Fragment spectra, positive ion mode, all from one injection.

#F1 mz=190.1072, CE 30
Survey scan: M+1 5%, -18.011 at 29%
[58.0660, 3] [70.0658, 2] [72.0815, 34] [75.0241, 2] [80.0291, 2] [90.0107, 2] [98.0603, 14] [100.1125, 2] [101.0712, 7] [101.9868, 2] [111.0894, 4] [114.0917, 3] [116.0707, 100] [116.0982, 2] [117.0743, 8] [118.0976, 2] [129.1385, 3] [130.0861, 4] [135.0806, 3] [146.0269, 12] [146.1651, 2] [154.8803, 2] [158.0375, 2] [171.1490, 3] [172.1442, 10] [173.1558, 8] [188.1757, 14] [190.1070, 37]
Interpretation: Ion formula C8H16NO4+; adduct and structure open. Class: Carboxylic acids and derivatives. Confidence 1.00. Retention time: 19.2 min.
Peak formulas, by exact mass: 72.0815 C4H10N+; 98.0603 C5H8NO+ loss of C3H8O3; 116.0707 C5H10NO2+ loss of C3H6O2; 190.1070 C8H16NO4+ precursor

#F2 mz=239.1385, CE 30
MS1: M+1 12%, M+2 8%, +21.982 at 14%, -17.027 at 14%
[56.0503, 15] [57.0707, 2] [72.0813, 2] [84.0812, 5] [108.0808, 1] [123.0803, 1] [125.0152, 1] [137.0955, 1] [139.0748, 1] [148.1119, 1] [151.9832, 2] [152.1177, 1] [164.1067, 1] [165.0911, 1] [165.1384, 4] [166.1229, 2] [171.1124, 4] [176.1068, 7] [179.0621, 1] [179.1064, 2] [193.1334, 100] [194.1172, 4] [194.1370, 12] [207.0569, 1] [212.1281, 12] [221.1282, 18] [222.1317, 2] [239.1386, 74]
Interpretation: Ion formula C12H19N2O3+; adduct and structure open. Confidence 0.98. Retention time: 19.3 min.
Peak formulas, by exact mass: 56.0503 C3H6N+; 84.0812 C5H10N+; 165.1384 C10H17N2+ loss of C2H2O3; 171.1124 C8H15N2O2+ loss of C4H4O; 176.1068 C11H14NO+ loss of CH5NO2; 193.1334 C11H17N2O+ loss of CH2O2; 194.1172 C11H16NO2+ loss of CH3NO; 212.1281 C11H18NO3+ loss of HCN; 221.1282 C12H17N2O2+ loss of H2O; 239.1386 C12H19N2O3+ precursor

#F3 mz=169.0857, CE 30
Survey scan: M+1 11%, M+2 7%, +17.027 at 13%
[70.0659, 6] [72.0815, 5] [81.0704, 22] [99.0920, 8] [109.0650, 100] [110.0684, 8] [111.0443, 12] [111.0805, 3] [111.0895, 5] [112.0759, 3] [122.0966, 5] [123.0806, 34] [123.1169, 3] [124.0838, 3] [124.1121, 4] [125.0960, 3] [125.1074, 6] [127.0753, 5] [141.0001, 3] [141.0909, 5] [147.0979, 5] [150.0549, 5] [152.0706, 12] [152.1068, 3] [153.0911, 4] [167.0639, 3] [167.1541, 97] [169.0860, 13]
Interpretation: C9H13O3+; most likely C9H12O3 as [M+H]+. No structure assigned. Confidence 0.90. Retention time: 19.3 min.
Peak formulas, by exact mass: 81.0704 C6H9+ loss of C3H4O3; 109.0650 C7H9O+ loss of C2H4O2; 111.0443 C6H7O2+ loss of C3H6O; 123.0806 C8H11O+ loss of CH2O2; 127.0753 C7H11O2+ loss of C2H2O; 141.0909 C8H13O2+ loss of CO; 169.0860 C9H13O3+ precursor

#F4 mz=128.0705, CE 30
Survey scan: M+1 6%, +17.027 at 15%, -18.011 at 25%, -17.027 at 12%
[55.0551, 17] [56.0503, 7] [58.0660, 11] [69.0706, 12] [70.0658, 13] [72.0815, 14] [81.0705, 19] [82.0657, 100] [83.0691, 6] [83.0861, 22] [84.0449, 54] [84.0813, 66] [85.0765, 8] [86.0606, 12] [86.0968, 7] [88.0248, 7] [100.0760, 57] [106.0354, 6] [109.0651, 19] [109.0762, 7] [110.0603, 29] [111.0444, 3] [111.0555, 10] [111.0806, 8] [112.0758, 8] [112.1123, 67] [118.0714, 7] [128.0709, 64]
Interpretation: Ion formula C6H10NO2+; adduct and structure open. Confidence 0.97. Retention time: 19.3 min.
Peak formulas, by exact mass: 55.0551 C4H7+ loss of C2H3NO2; 56.0503 C3H6N+ loss of C3H4O2; 58.0660 C3H8N+ loss of C3H2O2; 69.0706 C5H9+ loss of CHNO2; 70.0658 C4H8N+ loss of C2H2O2; 72.0815 C4H10N+ loss of C2O2; 82.0657 C5H8N+ loss of CH2O2; 84.0449 C4H6NO+ loss of C2H4O; 84.0813 C5H10N+ loss of CO2; 86.0606 C4H8NO+ loss of C2H2O; 100.0760 C5H10NO+ loss of CO; 110.0603 C6H8NO+ loss of H2O; 128.0709 C6H10NO2+ precursor

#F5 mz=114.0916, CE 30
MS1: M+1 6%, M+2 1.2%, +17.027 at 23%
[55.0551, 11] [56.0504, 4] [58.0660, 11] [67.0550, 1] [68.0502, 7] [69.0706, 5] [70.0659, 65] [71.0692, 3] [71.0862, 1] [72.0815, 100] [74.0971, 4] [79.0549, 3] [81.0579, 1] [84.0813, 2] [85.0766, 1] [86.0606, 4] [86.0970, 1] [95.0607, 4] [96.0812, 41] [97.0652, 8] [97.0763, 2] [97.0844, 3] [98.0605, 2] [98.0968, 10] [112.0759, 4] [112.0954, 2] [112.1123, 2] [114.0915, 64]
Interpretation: Ion formula C6H12NO+; adduct and structure open. Confidence 1.00. Retention time: 19.3 min.
Peak formulas, by exact mass: 55.0551 C4H7+ loss of C2H5NO; 56.0504 C3H6N+ loss of C3H6O; 58.0660 C3H8N+ loss of C3H4O; 68.0502 C4H6N+ loss of C2H6O; 69.0706 C5H9+ loss of CH3NO; 70.0659 C4H8N+ loss of C2H4O; 72.0815 C4H10N+ loss of C2H2O; 96.0812 C6H10N+ loss of H2O; 97.0652 C6H9O+ loss of NH3; 114.0915 C6H12NO+ precursor

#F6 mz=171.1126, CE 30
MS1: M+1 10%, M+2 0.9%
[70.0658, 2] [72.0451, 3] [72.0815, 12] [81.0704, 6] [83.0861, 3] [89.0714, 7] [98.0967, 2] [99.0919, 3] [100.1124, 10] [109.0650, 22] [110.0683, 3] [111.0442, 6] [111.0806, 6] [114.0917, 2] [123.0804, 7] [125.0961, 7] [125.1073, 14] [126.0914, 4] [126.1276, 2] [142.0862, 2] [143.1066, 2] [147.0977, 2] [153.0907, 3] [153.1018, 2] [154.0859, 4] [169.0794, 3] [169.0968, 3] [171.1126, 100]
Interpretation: Ion formula C8H15N2O2+; adduct and structure open. Confidence 0.99. Retention time: 19.3 min.
Peak formulas, by exact mass: 70.0658 C4H8N+; 72.0451 C3H6NO+ loss of C5H9NO; 72.0815 C4H10N+ loss of C4H5NO2; 81.0704 C6H9+ loss of C2H6N2O2; 83.0861 C6H11+ loss of C2H4N2O2; 89.0714 C3H9N2O+ loss of C5H6O; 98.0967 C6H12N+ loss of C2H3NO2; 99.0919 C5H11N2+ loss of C3H4O2; 100.1124 C6H14N+ loss of C2HNO2; 109.0650 C7H9O+ loss of CH6N2O; 111.0442 C6H7O2+ loss of C2H8N2; 111.0806 C7H11O+ loss of CH4N2O; 114.0917 C6H12NO+ loss of C2H3NO; 125.1073 C7H13N2+ loss of CH2O2; 126.0914 C7H12NO+ loss of CH3NO; 142.0862 C7H12NO2+ loss of CH3N; 153.1018 C8H13N2O+ loss of H2O; 154.0859 C8H12NO2+ loss of NH3; 171.1126 C8H15N2O2+ precursor

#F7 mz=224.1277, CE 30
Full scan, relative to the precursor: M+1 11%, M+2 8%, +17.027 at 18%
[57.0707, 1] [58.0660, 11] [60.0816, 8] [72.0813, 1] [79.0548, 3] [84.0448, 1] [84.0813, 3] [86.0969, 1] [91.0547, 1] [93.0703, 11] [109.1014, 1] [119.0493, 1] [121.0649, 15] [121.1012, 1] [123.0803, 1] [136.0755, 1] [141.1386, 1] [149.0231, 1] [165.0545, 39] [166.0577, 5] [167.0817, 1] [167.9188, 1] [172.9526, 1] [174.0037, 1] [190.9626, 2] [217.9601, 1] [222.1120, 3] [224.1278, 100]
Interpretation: Ion formula C12H18NO3+; adduct and structure open. Confidence 0.99. Retention time: 19.4 min.
Peak formulas, by exact mass: 58.0660 C3H8N+; 60.0816 C3H10N+; 79.0548 C6H7+; 84.0813 C5H10N+; 93.0703 C7H9+; 121.0649 C8H9O+; 165.0545 C9H9O3+ loss of C3H9N; 224.1278 C12H18NO3+ precursor

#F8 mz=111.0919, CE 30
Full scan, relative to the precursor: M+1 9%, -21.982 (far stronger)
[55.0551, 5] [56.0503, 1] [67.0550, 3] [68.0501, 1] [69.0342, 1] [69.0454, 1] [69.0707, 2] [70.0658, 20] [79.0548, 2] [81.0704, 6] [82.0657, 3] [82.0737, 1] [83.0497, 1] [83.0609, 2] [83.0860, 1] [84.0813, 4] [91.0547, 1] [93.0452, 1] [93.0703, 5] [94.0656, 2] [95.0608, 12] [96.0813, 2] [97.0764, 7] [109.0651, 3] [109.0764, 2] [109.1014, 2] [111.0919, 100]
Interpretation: Ion formula C6H11N2+; adduct and structure open. Confidence 1.00. Retention time: 19.4 min.
Peak formulas, by exact mass: 55.0551 C4H7+ loss of C2H4N2; 67.0550 C5H7+ loss of CH4N2; 69.0707 C5H9+ loss of CH2N2; 70.0658 C4H8N+ loss of C2H3N; 82.0657 C5H8N+ loss of CH3N; 83.0609 C4H7N2+ loss of C2H4; 84.0813 C5H10N+ loss of HCN; 94.0656 C6H8N+ loss of NH3; 95.0608 C5H7N2+ loss of CH4; 97.0764 C5H9N2+ loss of CH2; 111.0919 C6H11N2+ precursor

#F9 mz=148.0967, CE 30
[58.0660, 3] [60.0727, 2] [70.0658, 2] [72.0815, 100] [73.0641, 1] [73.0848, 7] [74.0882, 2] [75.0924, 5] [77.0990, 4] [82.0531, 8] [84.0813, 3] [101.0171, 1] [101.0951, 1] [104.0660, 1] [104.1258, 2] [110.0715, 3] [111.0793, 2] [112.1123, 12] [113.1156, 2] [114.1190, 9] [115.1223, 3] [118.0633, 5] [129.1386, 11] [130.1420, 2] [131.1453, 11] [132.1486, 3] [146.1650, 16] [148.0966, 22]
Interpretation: Ion formula C6H14NO3+; adduct and structure open. Class: Carboxylic acids and derivatives. Confidence 0.99. Retention time: 19.4 min.
Peak formulas, by exact mass: 72.0815 C4H10N+ loss of C2H4O3; 148.0966 C6H14NO3+ precursor

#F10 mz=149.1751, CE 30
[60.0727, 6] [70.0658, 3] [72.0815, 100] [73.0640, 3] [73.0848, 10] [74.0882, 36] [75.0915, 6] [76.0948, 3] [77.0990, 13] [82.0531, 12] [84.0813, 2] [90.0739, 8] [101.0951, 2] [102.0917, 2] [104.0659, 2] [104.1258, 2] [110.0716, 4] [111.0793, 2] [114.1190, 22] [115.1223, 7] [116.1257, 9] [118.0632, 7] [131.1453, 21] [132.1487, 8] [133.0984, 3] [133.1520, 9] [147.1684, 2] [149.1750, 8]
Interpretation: No annotation. Retention time: 19.4 min.

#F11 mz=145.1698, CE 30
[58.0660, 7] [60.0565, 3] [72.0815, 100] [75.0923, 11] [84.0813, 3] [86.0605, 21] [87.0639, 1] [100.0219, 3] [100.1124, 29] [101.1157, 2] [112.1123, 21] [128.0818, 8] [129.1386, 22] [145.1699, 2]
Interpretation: Ion formula C8H21N2+; adduct and structure open. Class: Organonitrogen compounds. Confidence 1.00. Retention time: 19.4 min.
Peak formulas, by exact mass: 58.0660 C3H8N+ loss of C5H13N; 72.0815 C4H10N+ loss of C4H11N; 75.0923 C3H11N2+ loss of C5H10; 100.1124 C6H14N+ loss of C2H7N; 129.1386 C7H17N2+ loss of CH4; 145.1699 C8H21N2+ precursor

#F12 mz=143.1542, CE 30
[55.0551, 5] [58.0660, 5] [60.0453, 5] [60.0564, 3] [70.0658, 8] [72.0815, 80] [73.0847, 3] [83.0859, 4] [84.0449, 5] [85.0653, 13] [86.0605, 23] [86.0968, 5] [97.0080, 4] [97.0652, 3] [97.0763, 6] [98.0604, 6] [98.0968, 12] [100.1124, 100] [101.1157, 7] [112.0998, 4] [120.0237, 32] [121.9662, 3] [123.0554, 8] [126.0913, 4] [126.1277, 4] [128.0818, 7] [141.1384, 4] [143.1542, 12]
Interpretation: Ion formula C8H19N2+; adduct and structure open. Confidence 0.99. Retention time: 19.4 min.
Peak formulas, by exact mass: 55.0551 C4H7+ loss of C4H12N2; 58.0660 C3H8N+ loss of C5H11N; 70.0658 C4H8N+ loss of C4H11N; 72.0815 C4H10N+ loss of C4H9N; 86.0968 C5H12N+ loss of C3H7N; 98.0968 C6H12N+ loss of C2H7N; 100.1124 C6H14N+ loss of C2H5N; 143.1542 C8H19N2+ precursor

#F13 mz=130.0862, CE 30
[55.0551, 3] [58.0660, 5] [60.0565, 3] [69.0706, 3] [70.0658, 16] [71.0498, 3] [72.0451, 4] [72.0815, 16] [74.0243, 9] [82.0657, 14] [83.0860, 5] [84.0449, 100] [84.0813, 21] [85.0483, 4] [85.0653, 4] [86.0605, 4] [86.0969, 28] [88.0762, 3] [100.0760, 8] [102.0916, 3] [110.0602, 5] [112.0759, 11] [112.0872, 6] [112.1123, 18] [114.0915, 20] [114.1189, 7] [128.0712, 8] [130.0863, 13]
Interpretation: C6H12NO2+; most likely C6H11NO2 as [M+H]+. No structure assigned. Confidence 1.00. Retention time: 19.4 min.
Chance of each structure for C6H11NO2 [M+H]+: Pipecolic acid, O=C(O)C1CCCCN1: 13%; 2-imino-3-methylpentanoic acid, CCC(C)C(=N)C(=O)O: 5%; 2-amino-4-methylpent-4-enoic acid, C=C(C)CC(N)C(=O)O: 5%; other: 77%
Peak formulas, by exact mass: 58.0660 C3H8N+ loss of C3H4O2; 70.0658 C4H8N+ loss of C2H4O2; 72.0451 C3H6NO+ loss of C3H6O; 72.0815 C4H10N+ loss of C2H2O2; 74.0243 C2H4NO2+ loss of C4H8; 82.0657 C5H8N+ loss of CH4O2; 84.0449 C4H6NO+ loss of C2H6O; 84.0813 C5H10N+ loss of CH2O2; 86.0605 C4H8NO+ loss of C2H4O; 86.0969 C5H12N+ loss of CO2; 100.0760 C5H10NO+ loss of CH2O; 112.0759 C6H10NO+ loss of H2O; 130.0863 C6H12NO2+ precursor

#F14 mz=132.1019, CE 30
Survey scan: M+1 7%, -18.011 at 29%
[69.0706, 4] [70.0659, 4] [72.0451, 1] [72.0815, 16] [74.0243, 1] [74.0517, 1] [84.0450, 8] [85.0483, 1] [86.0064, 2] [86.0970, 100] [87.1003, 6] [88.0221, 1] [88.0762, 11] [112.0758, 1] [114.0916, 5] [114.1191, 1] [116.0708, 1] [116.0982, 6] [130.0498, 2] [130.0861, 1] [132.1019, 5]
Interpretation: C6H14NO2+; most likely C6H13NO2 as [M+H]+. No structure assigned. Class: Carboxylic acids and derivatives. Confidence 0.97. Retention time: 19.4 min.
Chance of each structure for C6H13NO2 [M+H]+: Leucine, CC(C)CC(N)C(=O)O: 34%; Isoleucine, CCC(C)C(N)C(=O)O: 5%; other: 61%
Peak formulas, by exact mass: 72.0815 C4H10N+ loss of C2H4O2; 84.0450 C4H6NO+ loss of C2H8O; 86.0970 C5H12N+ loss of CH2O2; 88.0762 C4H10NO+ loss of C2H4O; 114.0916 C6H12NO+ loss of H2O; 132.1019 C6H14NO2+ precursor

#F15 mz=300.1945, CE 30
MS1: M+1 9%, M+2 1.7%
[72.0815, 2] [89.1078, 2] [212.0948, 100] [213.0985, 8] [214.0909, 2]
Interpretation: Unassigned. Retention time: 19.4 min.

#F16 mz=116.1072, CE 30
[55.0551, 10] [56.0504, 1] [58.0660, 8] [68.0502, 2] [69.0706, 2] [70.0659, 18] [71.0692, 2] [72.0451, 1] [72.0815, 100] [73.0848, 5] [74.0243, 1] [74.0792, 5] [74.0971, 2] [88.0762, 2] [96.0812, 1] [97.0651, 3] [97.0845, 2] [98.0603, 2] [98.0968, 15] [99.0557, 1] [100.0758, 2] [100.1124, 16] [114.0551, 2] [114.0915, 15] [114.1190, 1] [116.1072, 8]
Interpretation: Ion formula C6H14NO+; adduct and structure open. Confidence 0.99. Retention time: 19.4 min.
Peak formulas, by exact mass: 55.0551 C4H7+ loss of C2H7NO; 58.0660 C3H8N+ loss of C3H6O; 70.0659 C4H8N+ loss of C2H6O; 72.0815 C4H10N+ loss of C2H4O; 98.0968 C6H12N+ loss of H2O; 116.1072 C6H14NO+ precursor

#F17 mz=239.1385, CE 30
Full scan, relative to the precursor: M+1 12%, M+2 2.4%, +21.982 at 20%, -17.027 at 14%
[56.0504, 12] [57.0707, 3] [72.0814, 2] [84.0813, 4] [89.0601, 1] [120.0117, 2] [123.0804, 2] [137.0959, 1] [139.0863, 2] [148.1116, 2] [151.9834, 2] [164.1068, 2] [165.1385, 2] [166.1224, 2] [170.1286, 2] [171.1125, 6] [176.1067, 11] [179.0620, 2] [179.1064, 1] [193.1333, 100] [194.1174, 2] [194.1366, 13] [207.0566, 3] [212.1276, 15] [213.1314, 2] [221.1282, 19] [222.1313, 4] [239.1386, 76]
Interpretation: Ion formula C12H19N2O3+; adduct and structure open. Confidence 0.98. Retention time: 19.4 min.
Peak formulas, by exact mass: 56.0504 C3H6N+; 84.0813 C5H10N+; 171.1125 C8H15N2O2+ loss of C4H4O; 176.1067 C11H14NO+ loss of CH5NO2; 193.1333 C11H17N2O+ loss of CH2O2; 212.1276 C11H18NO3+ loss of HCN; 221.1282 C12H17N2O2+ loss of H2O; 239.1386 C12H19N2O3+ precursor

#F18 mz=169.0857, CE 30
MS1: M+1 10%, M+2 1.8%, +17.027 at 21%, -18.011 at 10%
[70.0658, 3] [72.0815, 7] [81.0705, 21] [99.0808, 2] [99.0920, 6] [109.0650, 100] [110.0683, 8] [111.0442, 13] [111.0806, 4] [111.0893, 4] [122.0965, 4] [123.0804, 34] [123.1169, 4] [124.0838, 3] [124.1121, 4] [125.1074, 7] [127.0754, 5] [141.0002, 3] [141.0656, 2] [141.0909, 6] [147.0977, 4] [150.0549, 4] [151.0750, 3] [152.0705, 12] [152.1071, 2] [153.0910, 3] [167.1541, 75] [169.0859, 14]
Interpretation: C9H13O3+; most likely C9H12O3 as [M+H]+. No structure assigned. Confidence 0.90. Retention time: 19.5 min.
Peak formulas, by exact mass: 81.0705 C6H9+ loss of C3H4O3; 109.0650 C7H9O+ loss of C2H4O2; 111.0442 C6H7O2+ loss of C3H6O; 123.0804 C8H11O+ loss of CH2O2; 127.0754 C7H11O2+ loss of C2H2O; 141.0909 C8H13O2+ loss of CO; 169.0859 C9H13O3+ precursor

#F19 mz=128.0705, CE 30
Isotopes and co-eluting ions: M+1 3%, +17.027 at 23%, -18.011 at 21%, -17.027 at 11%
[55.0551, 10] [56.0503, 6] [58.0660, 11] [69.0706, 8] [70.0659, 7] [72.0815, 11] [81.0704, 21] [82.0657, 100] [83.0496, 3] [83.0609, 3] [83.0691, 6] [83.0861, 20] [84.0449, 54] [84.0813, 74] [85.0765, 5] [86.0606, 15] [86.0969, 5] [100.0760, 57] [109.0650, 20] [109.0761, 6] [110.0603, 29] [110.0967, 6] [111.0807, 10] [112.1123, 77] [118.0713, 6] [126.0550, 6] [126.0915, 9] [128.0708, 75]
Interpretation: Ion formula C6H10NO2+; adduct and structure open. Confidence 0.97. Retention time: 19.5 min.
Peak formulas, by exact mass: 55.0551 C4H7+ loss of C2H3NO2; 56.0503 C3H6N+ loss of C3H4O2; 58.0660 C3H8N+ loss of C3H2O2; 69.0706 C5H9+ loss of CHNO2; 70.0659 C4H8N+ loss of C2H2O2; 72.0815 C4H10N+ loss of C2O2; 82.0657 C5H8N+ loss of CH2O2; 84.0449 C4H6NO+ loss of C2H4O; 84.0813 C5H10N+ loss of CO2; 86.0606 C4H8NO+ loss of C2H2O; 100.0760 C5H10NO+ loss of CO; 110.0603 C6H8NO+ loss of H2O; 128.0708 C6H10NO2+ precursor

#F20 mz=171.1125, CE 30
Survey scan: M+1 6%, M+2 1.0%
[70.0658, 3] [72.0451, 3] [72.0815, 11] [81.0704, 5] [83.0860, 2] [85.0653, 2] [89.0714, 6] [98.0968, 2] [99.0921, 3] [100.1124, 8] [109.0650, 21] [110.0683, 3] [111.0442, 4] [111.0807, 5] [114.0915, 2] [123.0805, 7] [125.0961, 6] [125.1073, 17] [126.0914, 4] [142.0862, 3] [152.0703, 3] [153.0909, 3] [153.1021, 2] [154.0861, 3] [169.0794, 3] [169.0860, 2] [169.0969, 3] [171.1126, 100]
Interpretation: Ion formula C8H15N2O2+; adduct and structure open. Confidence 0.99. Retention time: 19.5 min.
Peak formulas, by exact mass: 70.0658 C4H8N+; 72.0451 C3H6NO+ loss of C5H9NO; 72.0815 C4H10N+ loss of C4H5NO2; 81.0704 C6H9+ loss of C2H6N2O2; 83.0860 C6H11+ loss of C2H4N2O2; 85.0653 C5H9O+ loss of C3H6N2O; 89.0714 C3H9N2O+ loss of C5H6O; 98.0968 C6H12N+ loss of C2H3NO2; 99.0921 C5H11N2+ loss of C3H4O2; 100.1124 C6H14N+ loss of C2HNO2; 109.0650 C7H9O+ loss of CH6N2O; 111.0442 C6H7O2+ loss of C2H8N2; 111.0807 C7H11O+ loss of CH4N2O; 114.0915 C6H12NO+ loss of C2H3NO; 125.1073 C7H13N2+ loss of CH2O2; 126.0914 C7H12NO+ loss of CH3NO; 142.0862 C7H12NO2+ loss of CH3N; 153.1021 C8H13N2O+ loss of H2O; 154.0861 C8H12NO2+ loss of NH3; 171.1126 C8H15N2O2+ precursor

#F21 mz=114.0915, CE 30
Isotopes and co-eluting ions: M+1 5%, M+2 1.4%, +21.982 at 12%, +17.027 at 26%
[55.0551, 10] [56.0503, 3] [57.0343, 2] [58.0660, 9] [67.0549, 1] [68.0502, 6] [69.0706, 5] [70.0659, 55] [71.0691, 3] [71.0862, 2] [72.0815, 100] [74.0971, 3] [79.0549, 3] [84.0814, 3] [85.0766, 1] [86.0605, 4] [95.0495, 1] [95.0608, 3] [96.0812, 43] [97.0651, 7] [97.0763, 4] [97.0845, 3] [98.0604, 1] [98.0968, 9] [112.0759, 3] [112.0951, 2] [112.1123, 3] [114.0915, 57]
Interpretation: Ion formula C6H12NO+; adduct and structure open. Confidence 1.00. Retention time: 19.5 min.
Peak formulas, by exact mass: 55.0551 C4H7+ loss of C2H5NO; 58.0660 C3H8N+ loss of C3H4O; 68.0502 C4H6N+ loss of C2H6O; 69.0706 C5H9+ loss of CH3NO; 70.0659 C4H8N+ loss of C2H4O; 72.0815 C4H10N+ loss of C2H2O; 96.0812 C6H10N+ loss of H2O; 97.0651 C6H9O+ loss of NH3; 114.0915 C6H12NO+ precursor

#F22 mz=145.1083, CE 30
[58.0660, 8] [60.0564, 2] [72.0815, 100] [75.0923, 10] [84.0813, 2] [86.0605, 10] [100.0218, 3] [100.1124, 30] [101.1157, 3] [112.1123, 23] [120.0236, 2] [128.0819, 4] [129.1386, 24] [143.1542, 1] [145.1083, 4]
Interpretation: C5H13N4O+; most likely C5H12N4O as [M+H]+. No structure assigned. Confidence 0.97. Retention time: 19.5 min.
Chance of each structure for C5H12N4O [M+H]+: N-[3-(diaminomethylideneamino)propyl]formamide, NC(N)=NCCCNC=O: 23%; 4-guanidinobutanamide, NC(=O)CCCN=C(N)N: 17%; other: 60%
Peak formulas, by exact mass: 58.0660 C3H8N+ loss of C2H5N3O; 72.0815 C4H10N+ loss of CH3N3O; 75.0923 C3H11N2+ loss of C2H2N2O; 86.0605 C4H8NO+ loss of CH5N3; 128.0819 C5H10N3O+ loss of NH3; 145.1083 C5H13N4O+ precursor

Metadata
Source: Mus musculus gut microbiota
Instrument: Thermo Q Exactive Orbitrap
Method: HILIC positive mode
Material: culture medium of fecal microbiota
Time: 24 h
Treatment: 13C-inulin
Dose: 4 g/L
Run details: matrix: Media
Dataset: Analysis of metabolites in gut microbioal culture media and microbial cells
